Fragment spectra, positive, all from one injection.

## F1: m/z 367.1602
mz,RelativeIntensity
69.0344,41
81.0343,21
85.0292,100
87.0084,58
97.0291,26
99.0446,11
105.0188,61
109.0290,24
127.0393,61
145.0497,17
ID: Ion C15H27O10+, likely [M+H]+ of C15H26O10; structure open. (p = 0.99). Energy setting: 27.5.
Possible structures for C15H26O10 [M+H]+ (probability): CCCCOCCOC1OC(COC(=O)CC(=O)O)C(O)C(O)C1O (in silico) 15%; none of these 85%
Fragment ions: 69.0344 = C4H5O+; 81.0343 = C5H5O+; 85.0292 = C4H5O2+; 87.0084 = C3H3O3+; 97.0291 = C5H5O2+; 99.0446 = C5H7O2+; 105.0188 = C3H5O4+; 109.0290 = C6H5O2+; 127.0393 = C6H7O3+; 145.0497 = C6H9O4+

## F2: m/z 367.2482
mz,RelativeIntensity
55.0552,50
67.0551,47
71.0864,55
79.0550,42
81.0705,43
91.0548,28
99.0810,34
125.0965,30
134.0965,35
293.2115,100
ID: Ion formula C21H35O5+; adduct and structure open. (p = 0.96). Energy setting: 27.5.
Fragment ions: 55.0552 = C4H7+; 67.0551 = C5H7+; 71.0864 = C5H11+; 79.0550 = C6H7+; 81.0705 = C6H9+; 91.0548 = C7H7+; 99.0810 = C6H11O+; 125.0965 = C8H13O+; 293.2115 = C18H29O3+ (loss of C3H6O2)

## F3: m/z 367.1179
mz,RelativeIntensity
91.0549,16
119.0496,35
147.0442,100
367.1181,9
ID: Best ion formula, uncertain: C21H19O6+. (p = 0.68). Energy setting: 27.5.
Fragment ions: 91.0549 = C7H7+; 119.0496 = C8H7O+; 147.0442 = C9H7O2+; 367.1181 = precursor

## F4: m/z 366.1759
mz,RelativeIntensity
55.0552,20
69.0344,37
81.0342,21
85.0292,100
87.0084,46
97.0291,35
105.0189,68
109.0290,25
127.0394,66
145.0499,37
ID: Ion C15H28NO9+, likely [M+NH4]+ of C15H24O9; structure open. (p = 0.99). Energy setting: 27.5.
Possible structures for C15H24O9 [M+NH4]+ (probability): CCC=CCCOC1OC(COC(=O)CC(=O)O)C(O)C(O)C1O 43%; none of these 57%
Fragment ions: 55.0552 = C4H7+; 69.0344 = C4H5O+; 81.0342 = C5H5O+; 85.0292 = C4H5O2+; 87.0084 = C3H3O3+; 97.0291 = C5H5O2+; 105.0189 = C3H5O4+; 109.0290 = C6H5O2+; 127.0394 = C6H7O3+; 145.0499 = C6H9O4+

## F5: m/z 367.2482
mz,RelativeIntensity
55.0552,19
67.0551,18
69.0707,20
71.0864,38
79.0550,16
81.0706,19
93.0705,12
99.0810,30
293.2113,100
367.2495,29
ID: Ion formula C21H35O5+; adduct and structure open. (p = 0.96). Energy setting: 27.5.
Fragment ions: 55.0552 = C4H7+; 67.0551 = C5H7+; 69.0707 = C5H9+; 71.0864 = C5H11+; 79.0550 = C6H7+; 81.0706 = C6H9+; 93.0705 = C7H9+; 99.0810 = C6H11O+; 293.2113 = C18H29O3+ (loss of C3H6O2); 367.2495 = precursor

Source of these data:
Organism listed for the study: Juncus setchuensis
Instrument: Q Exactive
Dataset: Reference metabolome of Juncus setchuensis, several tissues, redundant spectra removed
